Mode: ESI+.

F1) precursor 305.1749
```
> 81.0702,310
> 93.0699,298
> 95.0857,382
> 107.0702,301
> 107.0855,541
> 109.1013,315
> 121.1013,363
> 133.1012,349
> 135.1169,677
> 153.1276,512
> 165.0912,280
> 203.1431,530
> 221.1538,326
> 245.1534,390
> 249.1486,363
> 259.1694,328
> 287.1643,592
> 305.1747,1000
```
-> The ion is C18H25O4+. Retention time: 9.3 min.
Annotated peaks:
- 305.1747 C18H25O4+ precursor
- 287.1643 C18H23O3+ loss of H2O
- 259.1694 C17H23O2+ loss of CH2O2
- 249.1486 C15H21O3+ loss of C3H4O
- 245.1534 C16H21O2+ loss of C2H4O2
- 221.1538 C14H21O2+ loss of C4H4O2
- 203.1431 C14H19O+
- 165.0912 C10H13O2+
- 153.1276 C10H17O+
- 135.1169 C10H15+
- 109.1013 C8H13+
- 107.0855 C8H11+
- 107.0702 C4H11O3+
- 95.0857 C7H11+
- 93.0699 C7H9+
- 81.0702 C6H9+

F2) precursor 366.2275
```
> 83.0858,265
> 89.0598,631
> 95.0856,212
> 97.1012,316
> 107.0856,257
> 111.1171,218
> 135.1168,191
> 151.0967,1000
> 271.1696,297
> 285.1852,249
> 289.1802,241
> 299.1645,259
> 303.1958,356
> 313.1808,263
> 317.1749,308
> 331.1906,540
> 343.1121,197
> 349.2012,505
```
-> Likely formula C20H28O5 ([M+NH4]+, ion C20H32NO5+). Retention time: 9.3 min.
Annotated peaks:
- 349.2012 C20H29O5+ loss of NH3
- 331.1906 C20H27O4+ loss of H2O + NH3
- 317.1749 C19H25O4+ loss of CH7NO
- 313.1808 C20H25O3+ loss of 2 H2O + NH3
- 303.1958 C19H27O3+ loss of CH5NO2
- 299.1645 C19H23O3+ loss of CH9NO2
- 289.1802 C18H25O3+ loss of C2H7NO2
- 285.1852 C19H25O2+ loss of CH7NO3
- 271.1696 C18H23O2+ loss of C2H9NO3
- 151.0967 C6H15O4+
- 135.1168 C10H15+
- 111.1171 C8H15+
- 107.0856 C8H11+
- 97.1012 C7H13+
- 95.0856 C7H11+
- 83.0858 C6H11+

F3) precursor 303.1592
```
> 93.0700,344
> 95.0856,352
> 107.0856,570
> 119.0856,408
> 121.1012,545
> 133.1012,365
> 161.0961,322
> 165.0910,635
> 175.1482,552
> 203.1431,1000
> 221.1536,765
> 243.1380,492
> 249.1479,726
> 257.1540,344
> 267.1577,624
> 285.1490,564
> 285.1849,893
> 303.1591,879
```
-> The ion is C18H23O4+. Retention time: 9.3 min.
Annotated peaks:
- 303.1591 C18H23O4+ precursor
- 285.1490 C18H21O3+ loss of H2O
- 257.1540 C17H21O2+ loss of CH2O2
- 249.1479 C15H21O3+ loss of C3H2O
- 243.1380 C16H19O2+ loss of C2H4O2
- 221.1536 C14H21O2+ loss of C4H2O2
- 203.1431 C14H19O+
- 175.1482 C13H19+
- 165.0910 C10H13O2+
- 161.0961 C11H13O+
- 119.0856 C9H11+
- 107.0856 C8H11+
- 95.0856 C7H11+
- 93.0700 C7H9+

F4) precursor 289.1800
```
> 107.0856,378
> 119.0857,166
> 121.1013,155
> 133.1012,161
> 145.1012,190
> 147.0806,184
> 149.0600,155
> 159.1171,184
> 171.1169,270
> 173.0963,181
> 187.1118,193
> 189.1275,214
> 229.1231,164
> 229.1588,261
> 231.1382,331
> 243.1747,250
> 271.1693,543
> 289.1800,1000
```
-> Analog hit: 3,8,12,16-tetramethyl-7,18-dioxatricyclo[13.3.0.06,8]octadeca-2,11,15-trien-17-one | CC1=CCCC2(C)OC2CCC(C)=CC2OC(=O)C(C)=C2CC1 | [M+H]+ | delta -28.0313 | -C2H4. Likely C18H24O3, observed as [M+H]+. The formula is firmer than the structure. Co-elutes with F2, which gives this ion as a fragment: possibly formed in the source. Retention time: 9.3 min.
Annotated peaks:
- 289.1800 C18H25O3+ precursor
- 271.1693 C18H23O2+ loss of H2O
- 243.1747 C17H23O+ loss of CH2O2
- 229.1588 C16H21O+ loss of C2H4O2
- 189.1275 C13H17O+
- 173.0963 C12H13O+
- 171.1169 C13H15+
- 159.1171 C12H15+
- 149.0600 C9H9O2+
- 147.0806 C10H11O+
- 119.0857 C9H11+
- 107.0856 C8H11+

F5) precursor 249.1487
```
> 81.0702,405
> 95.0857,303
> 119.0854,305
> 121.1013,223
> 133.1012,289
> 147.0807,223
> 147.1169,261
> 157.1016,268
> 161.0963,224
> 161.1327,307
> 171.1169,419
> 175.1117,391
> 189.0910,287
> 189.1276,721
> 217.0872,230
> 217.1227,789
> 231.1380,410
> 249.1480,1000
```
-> The ion is C15H21O3+. Possibly an in-source product of F1. Retention time: 9.3 min.
Annotated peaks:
- 249.1480 C15H21O3+ precursor
- 231.1380 C15H19O2+ loss of H2O
- 217.1227 C14H17O2+ loss of CH4O
- 189.1276 C13H17O+ loss of C2H4O2
- 189.0910 C12H13O2+ loss of C3H8O
- 175.1117 C12H15O+ loss of C3H6O2
- 171.1169 C13H15+ loss of C2H6O3
- 161.1327 C12H17+ loss of C3H4O3
- 161.0963 C11H13O+ loss of C4H8O2
- 157.1016 C12H13+ loss of C3H8O3
- 147.1169 C11H15+
- 147.0807 C10H11O+
- 119.0854 C9H11+
- 95.0857 C7H11+
- 81.0702 C6H9+

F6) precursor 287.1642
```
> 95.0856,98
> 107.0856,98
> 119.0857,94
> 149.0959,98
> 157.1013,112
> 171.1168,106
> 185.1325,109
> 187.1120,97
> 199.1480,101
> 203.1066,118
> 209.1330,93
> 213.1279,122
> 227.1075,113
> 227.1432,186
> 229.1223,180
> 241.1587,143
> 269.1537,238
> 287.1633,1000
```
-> The ion is C18H23O3+. Retention time: 9.4 min.
Annotated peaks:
- 287.1633 C18H23O3+ precursor
- 269.1537 C18H21O2+ loss of H2O
- 241.1587 C17H21O+ loss of CH2O2
- 229.1223 C15H17O2+ loss of C3H6O
- 227.1432 C16H19O+ loss of C2H4O2
- 227.1075 C15H15O2+ loss of C3H8O
- 213.1279 C15H17O+ loss of C3H6O2
- 209.1330 C16H17+ loss of C2H6O3
- 203.1066 C13H15O2+ loss of C5H8O
- 199.1480 C15H19+ loss of C3H4O3
- 187.1120 C13H15O+
- 185.1325 C14H17+
- 171.1168 C13H15+
- 157.1013 C12H13+
- 149.0959 C10H13O+
- 119.0857 C9H11+
- 107.0856 C8H11+
- 95.0856 C7H11+

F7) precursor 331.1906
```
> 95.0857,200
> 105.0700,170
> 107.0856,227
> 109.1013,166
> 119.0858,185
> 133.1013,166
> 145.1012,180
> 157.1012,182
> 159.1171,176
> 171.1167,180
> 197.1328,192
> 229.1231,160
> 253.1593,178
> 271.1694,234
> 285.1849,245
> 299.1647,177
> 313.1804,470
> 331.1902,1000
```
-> The ion is C20H27O4+. Retention time: 9.4 min.
Annotated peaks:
- 331.1902 C20H27O4+ precursor
- 313.1804 C20H25O3+ loss of H2O
- 299.1647 C19H23O3+ loss of CH4O
- 285.1849 C19H25O2+ loss of CH2O2
- 271.1694 C18H23O2+ loss of C2H4O2
- 253.1593 C18H21O+ loss of C2H6O3
- 229.1231 C15H17O2+
- 197.1328 C15H17+
- 171.1167 C13H15+
- 159.1171 C12H15+
- 157.1012 C12H13+
- 119.0858 C9H11+
- 109.1013 C8H13+
- 107.0856 C8H11+
- 105.0700 C8H9+
- 95.0857 C7H11+

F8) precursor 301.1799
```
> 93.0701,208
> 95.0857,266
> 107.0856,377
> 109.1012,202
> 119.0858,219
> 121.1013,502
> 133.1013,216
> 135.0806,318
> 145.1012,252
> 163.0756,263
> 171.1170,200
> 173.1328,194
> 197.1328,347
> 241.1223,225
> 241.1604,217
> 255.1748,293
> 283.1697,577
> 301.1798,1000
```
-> The ion is C19H25O3+. Retention time: 9.4 min.
Annotated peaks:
- 301.1798 C19H25O3+ precursor
- 283.1697 C19H23O2+ loss of H2O
- 255.1748 C18H23O+ loss of CH2O2
- 241.1223 C16H17O2+ loss of C3H8O
- 197.1328 C15H17+
- 173.1328 C13H17+
- 171.1170 C13H15+
- 163.0756 C10H11O2+
- 119.0858 C9H11+
- 109.1012 C8H13+
- 107.0856 C8H11+
- 95.0857 C7H11+
- 93.0701 C7H9+

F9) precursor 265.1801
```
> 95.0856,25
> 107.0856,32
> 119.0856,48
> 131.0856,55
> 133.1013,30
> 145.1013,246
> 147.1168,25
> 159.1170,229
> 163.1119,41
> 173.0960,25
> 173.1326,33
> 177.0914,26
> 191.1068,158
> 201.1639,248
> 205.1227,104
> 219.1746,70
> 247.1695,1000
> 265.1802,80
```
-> The ion is C16H25O3+. Retention time: 9.4 min.
Annotated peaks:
- 265.1802 C16H25O3+ precursor
- 247.1695 C16H23O2+ loss of H2O
- 219.1746 C15H23O+ loss of CH2O2
- 205.1227 C13H17O2+ loss of C3H8O
- 201.1639 C15H21+ loss of CH2O2 + H2O
- 191.1068 C12H15O2+ loss of C4H10O
- 163.1119 C11H15O+
- 159.1170 C12H15+
- 131.0856 C10H11+
- 119.0856 C9H11+

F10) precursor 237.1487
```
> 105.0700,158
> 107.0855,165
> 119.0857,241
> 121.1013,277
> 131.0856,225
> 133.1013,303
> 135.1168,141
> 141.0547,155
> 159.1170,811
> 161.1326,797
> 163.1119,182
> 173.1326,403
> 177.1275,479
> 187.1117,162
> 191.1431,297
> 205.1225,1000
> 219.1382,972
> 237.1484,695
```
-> Likely formula C14H20O3 ([M+H]+, ion C14H21O3+). Retention time: 9.4 min.
Annotated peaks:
- 237.1484 C14H21O3+ precursor
- 219.1382 C14H19O2+ loss of H2O
- 205.1225 C13H17O2+ loss of CH4O
- 191.1431 C13H19O+ loss of CH2O2
- 187.1117 C13H15O+ loss of CH6O2
- 177.1275 C12H17O+ loss of C2H4O2
- 173.1326 C13H17+ loss of CH2O2 + H2O
- 163.1119 C11H15O+ loss of C3H6O2
- 161.1326 C12H17+ loss of C2H4O3
- 159.1170 C12H15+ loss of C2H6O3
- 141.0547 C7H9O3+ loss of C7H12
- 135.1168 C10H15+
- 131.0856 C10H11+
- 119.0857 C9H11+
- 107.0855 C8H11+
- 105.0700 C8H9+

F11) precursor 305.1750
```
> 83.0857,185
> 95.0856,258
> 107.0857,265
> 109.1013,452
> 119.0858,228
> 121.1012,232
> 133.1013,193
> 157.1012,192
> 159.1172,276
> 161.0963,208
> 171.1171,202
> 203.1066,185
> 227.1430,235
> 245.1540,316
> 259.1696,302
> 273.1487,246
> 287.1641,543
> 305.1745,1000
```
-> The ion is C18H25O4+. Retention time: 9.4 min.
Annotated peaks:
- 305.1745 C18H25O4+ precursor
- 287.1641 C18H23O3+ loss of H2O
- 273.1487 C17H21O3+ loss of CH4O
- 259.1696 C17H23O2+ loss of CH2O2
- 245.1540 C16H21O2+ loss of C2H4O2
- 227.1430 C16H19O+ loss of C2H6O3
- 203.1066 C13H15O2+
- 171.1171 C13H15+
- 161.0963 C11H13O+
- 159.1172 C12H15+
- 157.1012 C12H13+
- 119.0858 C9H11+
- 109.1013 C8H13+
- 107.0857 C8H11+
- 95.0856 C7H11+
- 83.0857 C6H11+

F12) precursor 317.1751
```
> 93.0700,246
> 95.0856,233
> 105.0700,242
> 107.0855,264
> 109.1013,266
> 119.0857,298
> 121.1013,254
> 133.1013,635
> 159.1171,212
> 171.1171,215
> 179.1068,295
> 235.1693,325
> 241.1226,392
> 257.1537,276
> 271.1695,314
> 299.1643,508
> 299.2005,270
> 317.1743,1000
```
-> The ion is C19H25O4+. Retention time: 9.4 min.
Annotated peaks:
- 317.1743 C19H25O4+ precursor
- 299.1643 C19H23O3+ loss of H2O
- 271.1695 C18H23O2+ loss of CH2O2
- 257.1537 C17H21O2+ loss of C2H4O2
- 241.1226 C16H17O2+ loss of C3H8O2
- 235.1693 C15H23O2+ loss of C4H2O2
- 179.1068 C11H15O2+
- 171.1171 C13H15+
- 159.1171 C12H15+
- 119.0857 C9H11+
- 109.1013 C8H13+
- 107.0855 C8H11+
- 105.0700 C8H9+
- 95.0856 C7H11+
- 93.0700 C7H9+

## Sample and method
Source given for the study: Ocean Environmental Samples
Mass spectrometer: Q Exactive
Study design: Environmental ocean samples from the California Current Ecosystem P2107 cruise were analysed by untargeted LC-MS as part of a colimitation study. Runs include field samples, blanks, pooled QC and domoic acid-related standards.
Method: Q Exactive
Study: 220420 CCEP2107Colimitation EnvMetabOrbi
